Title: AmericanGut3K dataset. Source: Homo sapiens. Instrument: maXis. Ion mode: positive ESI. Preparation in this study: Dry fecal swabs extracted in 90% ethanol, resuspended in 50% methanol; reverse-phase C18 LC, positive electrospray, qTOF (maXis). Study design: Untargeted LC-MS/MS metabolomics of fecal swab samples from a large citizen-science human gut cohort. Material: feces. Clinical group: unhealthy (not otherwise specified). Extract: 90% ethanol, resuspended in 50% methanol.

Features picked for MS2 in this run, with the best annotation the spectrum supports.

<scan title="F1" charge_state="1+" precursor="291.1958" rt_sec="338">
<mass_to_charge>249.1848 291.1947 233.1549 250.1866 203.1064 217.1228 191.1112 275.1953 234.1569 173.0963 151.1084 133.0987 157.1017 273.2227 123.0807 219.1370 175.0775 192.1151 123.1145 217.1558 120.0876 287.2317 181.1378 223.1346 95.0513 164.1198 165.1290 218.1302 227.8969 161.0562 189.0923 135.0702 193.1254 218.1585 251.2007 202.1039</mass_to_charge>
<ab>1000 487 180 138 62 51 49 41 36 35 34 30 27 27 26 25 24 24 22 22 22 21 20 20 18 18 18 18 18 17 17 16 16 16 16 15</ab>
<annotation>"C16H25O2+ loss of C2H2O" "C18H27O3+ precursor" "C15H21O2+ loss of C3H6O" "" "C13H15O2+ loss of C5H12O" "C14H17O2+ loss of C4H10O" "" "" "" "" "" "" "" "" "" "" "" "" "" "" "" "" "" "" "" "" "" "" "" "" "" "" "" "" "" ""</annotation>
</scan>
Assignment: The ion is C18H27O3+. Estimated probability 1.00.
Possible structures (probability): COC(=O)CC(O)c1cc(C(C)(C)C)c(O)c(C(C)(C)C)c1 as [M+H-H2O]+ (8%); 1-(3,5-ditert-butyl-4-hydroxyphenyl)butane-1,3-dione, CC(=O)CC(=O)c1cc(C(C)(C)C)c(O)c(C(C)(C)C)c1 as [M+H]+ (5%); other (87%)

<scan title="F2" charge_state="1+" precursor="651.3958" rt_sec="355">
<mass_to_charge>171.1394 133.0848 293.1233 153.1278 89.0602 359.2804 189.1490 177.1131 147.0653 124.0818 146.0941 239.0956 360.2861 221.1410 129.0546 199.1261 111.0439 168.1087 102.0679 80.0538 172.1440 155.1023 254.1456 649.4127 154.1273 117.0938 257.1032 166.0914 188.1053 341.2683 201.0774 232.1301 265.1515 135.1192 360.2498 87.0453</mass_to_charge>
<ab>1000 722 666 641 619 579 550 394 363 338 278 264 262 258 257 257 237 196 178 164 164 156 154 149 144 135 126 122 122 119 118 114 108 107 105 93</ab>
<annotation>"C10H19O2+" "" "C12H21O8+" "C10H17O+" "C4H9O2+" "C20H39O5+" "C10H21O3+" "" "C6H11O4+" "" "" "" "" "" "C6H9O3+" "" "C6H7O2+" "" "" "" "" "" "" "" "" "" "C12H17O6+" "" "" "C20H37O4+" "C9H13O5+" "" "" "" "" "C4H7O2+"</annotation>
</scan>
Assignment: C32H59O13+; most likely C32H58O13 as [M+H]+. No structure assigned. Estimated probability 0.94.
Possible structures for C32H58O13 [M+H]+ (probability): Rha-Rha-C10-C10, CCCCCCCC(CC(=O)O)OC(=O)CC(CCCCCCC)OC1OC(C)C(O)C(O)C1OC1OC(C)C(O)C(O)C1O (18%); CCCCCCCC(CC(=O)O)OC(=O)CC(CCCCCCC)OC1OC(C)C(O)C(OC2OC(C)C(O)C(O)C2O)C1O (7%); other (75%)

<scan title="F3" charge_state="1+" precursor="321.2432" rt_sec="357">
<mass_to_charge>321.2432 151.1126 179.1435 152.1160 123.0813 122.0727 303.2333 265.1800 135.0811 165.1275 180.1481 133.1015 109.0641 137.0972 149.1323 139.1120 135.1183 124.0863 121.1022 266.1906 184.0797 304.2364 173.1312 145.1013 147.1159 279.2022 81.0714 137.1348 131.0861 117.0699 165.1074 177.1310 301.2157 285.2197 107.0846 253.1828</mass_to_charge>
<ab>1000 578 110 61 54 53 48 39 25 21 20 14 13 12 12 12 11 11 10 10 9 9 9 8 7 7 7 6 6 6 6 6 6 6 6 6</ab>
<annotation>"C20H33O3+ precursor" "C10H15O+" "C12H19O+" "" "C8H11O+" "" "C20H31O2+ loss of H2O" "C16H25O3+ loss of C4H8" "C9H11O+" "" "" "" "" "" "" "" "" "" "" "" "" "" "" "" "" "" "" "" "" "" "" "" "" "" "" ""</annotation>
</scan>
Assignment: The ion is C20H33O3+. Estimated probability 0.99.

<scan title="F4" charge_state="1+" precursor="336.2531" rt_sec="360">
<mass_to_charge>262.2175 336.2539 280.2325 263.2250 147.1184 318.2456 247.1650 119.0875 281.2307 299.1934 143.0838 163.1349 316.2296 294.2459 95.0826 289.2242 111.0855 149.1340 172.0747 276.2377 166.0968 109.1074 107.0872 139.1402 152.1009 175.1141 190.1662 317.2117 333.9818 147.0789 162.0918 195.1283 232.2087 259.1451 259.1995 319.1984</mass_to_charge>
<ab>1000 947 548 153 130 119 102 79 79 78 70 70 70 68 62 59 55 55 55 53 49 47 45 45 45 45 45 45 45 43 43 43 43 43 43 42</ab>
<annotation>"C17H28NO+ loss of C3H6O2" "C20H34NO3+ precursor" "" "C17H29NO+•" "C11H15+" "C20H32NO2+ loss of H2O" "" "" "" "" "" "" "" "C18H32NO2+ loss of C2H2O" "" "" "" "C11H17+" "" "" "" "" "" "" "" "" "" "" "" "" "C10H12NO+" "" "" "" "" ""</annotation>
</scan>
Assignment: The ion is C20H34NO3+. Estimated probability 0.99.

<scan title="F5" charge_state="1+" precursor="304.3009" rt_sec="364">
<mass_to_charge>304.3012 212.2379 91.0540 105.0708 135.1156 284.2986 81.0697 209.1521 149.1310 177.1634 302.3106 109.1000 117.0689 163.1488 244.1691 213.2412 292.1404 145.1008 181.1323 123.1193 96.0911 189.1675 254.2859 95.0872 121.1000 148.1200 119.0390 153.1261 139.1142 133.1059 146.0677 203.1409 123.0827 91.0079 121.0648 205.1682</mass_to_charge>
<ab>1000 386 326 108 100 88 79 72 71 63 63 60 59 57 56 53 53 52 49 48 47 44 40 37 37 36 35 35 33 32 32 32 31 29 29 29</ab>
<annotation>"C21H38N+ precursor" "C14H30N+ loss of C7H8" "C7H7+" "C8H9+" "" "" "C6H9+" "" "" "" "" "" "" "C12H19+" "" "" "" "" "" "" "" "" "C17H36N+ loss of C4H2" "" "" "" "" "" "" "" "" "" "" "" "" ""</annotation>
</scan>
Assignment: The ion is C21H38N+. Estimated probability 0.96.

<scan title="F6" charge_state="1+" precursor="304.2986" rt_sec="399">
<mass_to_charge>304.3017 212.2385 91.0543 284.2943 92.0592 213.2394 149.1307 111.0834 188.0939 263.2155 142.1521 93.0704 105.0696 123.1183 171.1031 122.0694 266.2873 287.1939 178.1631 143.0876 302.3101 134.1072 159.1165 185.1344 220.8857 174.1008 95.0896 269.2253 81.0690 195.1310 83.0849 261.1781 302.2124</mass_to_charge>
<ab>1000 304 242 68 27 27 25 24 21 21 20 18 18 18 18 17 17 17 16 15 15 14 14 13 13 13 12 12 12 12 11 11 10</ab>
<annotation>"C21H38N+ precursor" "C14H30N+ loss of C7H8" "C7H7+" "" "" "" "" "" "" "" "" "C7H9+" "C8H9+" "C9H15+" "" "" "" "" "" "" "" "" "" "" "" "" "" "" "" "" "" "" ""</annotation>
</scan>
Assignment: The ion is C21H38N+. Likely class: Benzene and substituted derivatives. Estimated probability 0.99.

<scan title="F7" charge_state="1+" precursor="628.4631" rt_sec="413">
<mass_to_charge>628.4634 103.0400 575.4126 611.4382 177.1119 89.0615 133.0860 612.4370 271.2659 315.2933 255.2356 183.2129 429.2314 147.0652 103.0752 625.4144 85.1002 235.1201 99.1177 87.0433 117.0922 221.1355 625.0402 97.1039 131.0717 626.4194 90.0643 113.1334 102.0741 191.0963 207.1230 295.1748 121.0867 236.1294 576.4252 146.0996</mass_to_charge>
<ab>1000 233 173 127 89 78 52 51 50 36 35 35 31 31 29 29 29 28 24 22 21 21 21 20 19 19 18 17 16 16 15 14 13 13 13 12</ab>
<annotation>"C31H66NO11+ precursor" "C4H7O3+" "" "C31H63O11+ loss of NH3" "" "" "" "C30H62NO11+ loss of CH4" "C17H35O2+" "C22H37N+•" "" "" "" "C6H11O4+" "C5H11O2+" "" "" "C10H19O6+" "C7H15+" "" "C6H13O2+" "" "" "" "C6H11O3+" "" "" "C8H17+" "" "" "C9H19O5+" "C13H27O7+" "C5H13O3+" "C13H18NO3+" "" ""</annotation>
</scan>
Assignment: The ion is C31H66NO11+. Estimated probability 1.00.

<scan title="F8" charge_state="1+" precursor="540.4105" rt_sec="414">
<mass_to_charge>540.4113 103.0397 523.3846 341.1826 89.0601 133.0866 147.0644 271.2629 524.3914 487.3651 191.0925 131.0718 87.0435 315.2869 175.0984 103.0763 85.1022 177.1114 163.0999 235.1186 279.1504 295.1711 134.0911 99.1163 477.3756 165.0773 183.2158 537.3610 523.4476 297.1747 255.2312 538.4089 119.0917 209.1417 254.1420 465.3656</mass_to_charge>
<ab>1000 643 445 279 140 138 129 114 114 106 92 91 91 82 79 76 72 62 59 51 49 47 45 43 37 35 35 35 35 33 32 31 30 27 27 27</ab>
<annotation>"" "C4H7O3+" "C27H55O9+ loss of NH3" "C14H29O9+" "C4H9O2+" "" "" "C17H35O2+" "" "C27H51O7+ loss of 2 H2O + NH3" "C8H15O5+" "C6H11O3+" "C4H7O2+" "" "C8H15O4+" "C5H11O2+" "C6H13+" "" "" "C10H19O6+" "" "" "" "C7H15+" "" "C6H13O5+" "" "" "" "" "" "" "" "" "" ""</annotation>
</scan>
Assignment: C27H58NO9+; most likely C27H54O9 as [M+NH4]+. No structure assigned. Estimated probability 0.96.
Possible structures for C27H54O9 [M+NH4]+ (probability): CCCCCCCCCCCCCOCCOCCOCCOCCOCCOCCOCC(=O)O (44%); other (56%)

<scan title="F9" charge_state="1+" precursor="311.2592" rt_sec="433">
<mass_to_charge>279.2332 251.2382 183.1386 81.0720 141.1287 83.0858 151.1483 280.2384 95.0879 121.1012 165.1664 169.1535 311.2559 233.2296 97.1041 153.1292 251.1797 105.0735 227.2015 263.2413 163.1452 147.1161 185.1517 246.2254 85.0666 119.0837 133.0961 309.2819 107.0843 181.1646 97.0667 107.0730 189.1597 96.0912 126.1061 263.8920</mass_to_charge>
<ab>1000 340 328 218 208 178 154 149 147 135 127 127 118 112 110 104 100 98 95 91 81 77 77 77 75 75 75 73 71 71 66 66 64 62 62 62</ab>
<annotation>"C18H31O2+ loss of CH4O" "C17H31O+ loss of C2H4O2" "C11H19O2+" "" "C9H17O+" "C6H11+" "C11H19+" "" "" "C9H13+" "" "" "C19H35O3+ precursor" "" "" "" "" "" "C14H27O2+ loss of C5H8O" "" "" "" "" "" "" "" "" "" "" "" "" "" "" "" "" ""</annotation>
</scan>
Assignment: The ion is C19H35O3+. Estimated probability 0.91.

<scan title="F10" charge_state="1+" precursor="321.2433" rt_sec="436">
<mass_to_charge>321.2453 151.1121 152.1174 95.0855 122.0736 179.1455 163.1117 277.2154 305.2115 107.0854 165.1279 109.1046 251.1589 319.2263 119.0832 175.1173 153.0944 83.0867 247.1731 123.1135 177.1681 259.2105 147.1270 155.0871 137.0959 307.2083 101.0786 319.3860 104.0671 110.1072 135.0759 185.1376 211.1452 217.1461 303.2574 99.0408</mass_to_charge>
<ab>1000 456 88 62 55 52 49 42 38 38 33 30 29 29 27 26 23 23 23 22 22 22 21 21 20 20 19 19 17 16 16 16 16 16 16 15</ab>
<annotation>"C20H33O3+ precursor" "C10H15O+" "" "C7H11+" "C8H10O+•" "" "C11H15O+" "" "C19H29O3+ loss of CH4" "C8H11+" "C11H17O+" "" "" "" "" "" "" "C6H11+" "" "" "" "" "" "C12H11+" "C9H13O+" "" "" "" "" "" "" "" "" "" "" ""</annotation>
</scan>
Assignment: The ion is C20H33O3+. Estimated probability 0.91.
